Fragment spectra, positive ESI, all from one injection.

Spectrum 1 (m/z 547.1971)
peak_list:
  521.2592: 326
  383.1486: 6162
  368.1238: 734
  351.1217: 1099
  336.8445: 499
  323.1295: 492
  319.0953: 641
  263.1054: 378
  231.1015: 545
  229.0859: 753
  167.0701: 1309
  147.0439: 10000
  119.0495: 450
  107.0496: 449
Composition C31H31O9+; not identified further. (p = 0.92). Eluted at 426 s.
Peak formulas, by exact mass: 107.0496 C7H7O+; 119.0495 C8H7O+; 147.0439 C9H7O2+; 167.0701 C9H11O3+; 229.0859 C14H13O3+; 231.1015 C14H15O3+; 319.0953 C20H15O4+; 323.1295 C20H19O4+; 351.1217 C21H19O5+; 383.1486 C22H23O6+

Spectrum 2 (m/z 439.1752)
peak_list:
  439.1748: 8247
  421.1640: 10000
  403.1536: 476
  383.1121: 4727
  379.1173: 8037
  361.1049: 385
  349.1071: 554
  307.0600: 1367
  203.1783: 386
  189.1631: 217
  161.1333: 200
Likely formula C25H26O7 ([M+H]+, ion C25H27O7+). Likely class: Isoflavonoids. (p = 0.95). Eluted at 449 s.
Peak formulas, by exact mass: 307.0600 C18H11O5+; 349.1071 C21H17O5+ (loss of C4H10O2); 379.1173 C22H19O6+ (loss of C3H8O); 383.1121 C21H19O7+ (loss of C4H8); 403.1536 C25H23O5+ (loss of 2 H2O); 421.1640 C25H25O6+ (loss of H2O); 439.1748 C25H27O7+ (precursor)

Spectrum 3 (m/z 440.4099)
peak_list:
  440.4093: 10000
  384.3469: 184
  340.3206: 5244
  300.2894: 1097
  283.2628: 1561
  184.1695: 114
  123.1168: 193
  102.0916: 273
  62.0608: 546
Likely formula C27H53NO3 ([M+H]+, ion C27H54NO3+). (p = 0.97). Eluted at 451 s.
Ranked candidates for C27H53NO3 [M+H]+: CCCCCCCCCCCCCCCC(=O)OCCN1C(C)(C)CC(O)CC1(C)C (in silico) (0.20); not listed (0.80)
Peak formulas, by exact mass: 62.0608 C2H8NO+; 102.0916 C5H12NO+; 283.2628 C18H35O2+; 300.2894 C18H38NO2+; 340.3206 C21H42NO2+; 440.4093 C27H54NO3+ (precursor)

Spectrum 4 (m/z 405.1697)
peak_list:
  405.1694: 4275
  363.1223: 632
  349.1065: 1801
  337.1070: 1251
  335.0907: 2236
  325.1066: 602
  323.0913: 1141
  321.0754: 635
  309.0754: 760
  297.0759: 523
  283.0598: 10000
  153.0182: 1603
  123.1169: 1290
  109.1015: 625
Composition C25H25O5+; not identified further. Likely class: Isoflavonoids. (p = 0.98). Eluted at 451 s.
Peak formulas, by exact mass: 109.1015 C8H13+; 123.1169 C9H15+; 153.0182 C7H5O4+; 283.0598 C16H11O5+; 297.0759 C17H13O5+; 309.0754 C18H13O5+ (loss of C7H12); 321.0754 C19H13O5+ (loss of C6H12); 323.0913 C19H15O5+ (loss of C6H10); 325.1066 C19H17O5+ (loss of C6H8); 335.0907 C20H15O5+ (loss of C5H10); 337.1070 C20H17O5+ (loss of C5H8); 349.1065 C21H17O5+ (loss of C4H8); 363.1223 C22H19O5+ (loss of C3H6); 405.1694 C25H25O5+ (precursor)

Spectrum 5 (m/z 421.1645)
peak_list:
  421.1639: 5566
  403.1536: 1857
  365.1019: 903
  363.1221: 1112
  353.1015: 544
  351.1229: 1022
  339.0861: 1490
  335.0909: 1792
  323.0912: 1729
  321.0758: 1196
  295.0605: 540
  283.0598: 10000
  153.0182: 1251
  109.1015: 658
Composition C25H25O6+; not identified further. (p = 1.00) Possibly an in-source product of scan 2. Eluted at 452 s.
Peak formulas, by exact mass: 109.1015 C8H13+; 153.0182 C7H5O4+; 283.0598 C16H11O5+; 295.0605 C17H11O5+; 321.0758 C19H13O5+; 323.0912 C19H15O5+ (loss of C6H10O); 335.0909 C20H15O5+ (loss of C5H10O); 339.0861 C19H15O6+ (loss of C6H10); 351.1229 C21H19O5+ (loss of C4H6O); 353.1015 C20H17O6+ (loss of C5H8); 363.1221 C22H19O5+ (loss of C3H6O); 365.1019 C21H17O6+ (loss of C4H8); 403.1536 C25H23O5+ (loss of H2O); 421.1639 C25H25O6+ (precursor)

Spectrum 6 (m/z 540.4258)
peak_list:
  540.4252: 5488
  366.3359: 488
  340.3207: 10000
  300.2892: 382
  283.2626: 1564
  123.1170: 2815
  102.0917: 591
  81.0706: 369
Composition C31H58NO6+; not identified further. (p = 0.99). Eluted at 455 s.
Peak formulas, by exact mass: 102.0917 C5H12NO+; 123.1170 C9H15+; 283.2626 C18H35O2+; 340.3207 C21H42NO2+; 366.3359 C23H44NO2+; 540.4252 C31H58NO6+ (precursor)

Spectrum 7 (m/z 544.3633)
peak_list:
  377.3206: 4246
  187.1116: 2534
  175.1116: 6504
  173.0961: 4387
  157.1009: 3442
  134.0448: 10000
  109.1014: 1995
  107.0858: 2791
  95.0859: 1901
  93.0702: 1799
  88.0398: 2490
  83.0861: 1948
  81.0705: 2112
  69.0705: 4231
Likely formula C32H49NO6 ([M+H]+, ion C32H50NO6+). (p = 0.91). Eluted at 458 s.
Peak formulas, by exact mass: 69.0705 C5H9+; 81.0705 C6H9+; 83.0861 C6H11+; 88.0398 C3H6NO2+; 93.0702 C7H9+; 95.0859 C7H11+; 107.0858 C8H11+; 109.1014 C8H13+; 134.0448 C4H8NO4+; 157.1009 C12H13+; 173.0961 C12H13O+; 175.1116 C12H15O+; 187.1116 C13H15O+; 377.3206 C28H41+

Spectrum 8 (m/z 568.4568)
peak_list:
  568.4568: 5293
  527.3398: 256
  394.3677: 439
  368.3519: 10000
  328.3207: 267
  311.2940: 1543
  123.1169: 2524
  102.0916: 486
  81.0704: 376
Composition C33H62NO6+; not identified further. (p = 0.99). Eluted at 464 s.
Peak formulas, by exact mass: 102.0916 C5H12NO+; 123.1169 C9H15+; 311.2940 C20H39O2+; 368.3519 C23H46NO2+; 394.3677 C25H48NO2+; 568.4568 C33H62NO6+ (precursor)

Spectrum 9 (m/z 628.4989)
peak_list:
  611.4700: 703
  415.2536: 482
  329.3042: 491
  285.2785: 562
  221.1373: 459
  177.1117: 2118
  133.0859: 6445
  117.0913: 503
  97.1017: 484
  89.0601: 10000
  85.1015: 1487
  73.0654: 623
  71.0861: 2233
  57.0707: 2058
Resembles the [M+NH4]+ spectrum of Polidocanol (CCCCCCCCCCCCOCCOCCOCCOCCOCCOCCOCCOCCOCCO, m/z 600.4681); the precursor differs by +C2H4. Ion C32H70NO10+, neutral C32H66O10. Reads as C2H4 more (chain two carbons longer, or two methyls). Eluted at 484 s.
Peak formulas, by exact mass: 57.0707 C4H9+; 71.0861 C5H11+; 73.0654 C4H9O+; 85.1015 C6H13+; 89.0601 C4H9O2+; 97.1017 C7H13+; 117.0913 C6H13O2+; 133.0859 C6H13O3+; 177.1117 C8H17O4+; 285.2785 C18H37O2+; 329.3042 C20H41O3+; 415.2536 C18H39O10+

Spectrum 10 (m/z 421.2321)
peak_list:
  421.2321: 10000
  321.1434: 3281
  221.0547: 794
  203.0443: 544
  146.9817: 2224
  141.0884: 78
Likely formula C18H39O7P ([M+Na]+, ion C18H39NaO7P+). (p = 1.00). Eluted at 492 s.
Ranked candidates for C18H39O7P [M+Na]+: Tri(butoxyethyl)phosphate, CCCCOCCOP(=O)(OCCOCCCC)OCCOCCCC (0.17); not listed (0.83)
Peak formulas, by exact mass: 146.9817 C2H5NaO4P+; 203.0443 C6H13NaO4P+; 221.0547 C6H15NaO5P+; 321.1434 C12H27NaO6P+; 421.2321 C18H39NaO7P+ (precursor)

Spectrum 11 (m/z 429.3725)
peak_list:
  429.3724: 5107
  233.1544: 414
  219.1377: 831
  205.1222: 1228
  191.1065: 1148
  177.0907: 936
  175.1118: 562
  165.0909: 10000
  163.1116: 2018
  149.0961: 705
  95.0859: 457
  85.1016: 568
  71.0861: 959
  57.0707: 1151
Composition C29H49O2+; not identified further. Likely class: Prenol lipids. (p = 0.99). Eluted at 503 s.
Peak formulas, by exact mass: 57.0707 C4H9+; 71.0861 C5H11+; 85.1016 C6H13+; 95.0859 C7H11+; 149.0961 C10H13O+; 163.1116 C11H15O+; 165.0909 C10H13O2+; 175.1118 C12H15O+; 177.0907 C11H13O2+; 191.1065 C12H15O2+; 205.1222 C13H17O2+; 219.1377 C14H19O2+; 233.1544 C15H21O2+; 429.3724 C29H49O2+ (precursor)

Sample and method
Organism: Ficus benghalensis
Instrument: Orbitrap Fusion
This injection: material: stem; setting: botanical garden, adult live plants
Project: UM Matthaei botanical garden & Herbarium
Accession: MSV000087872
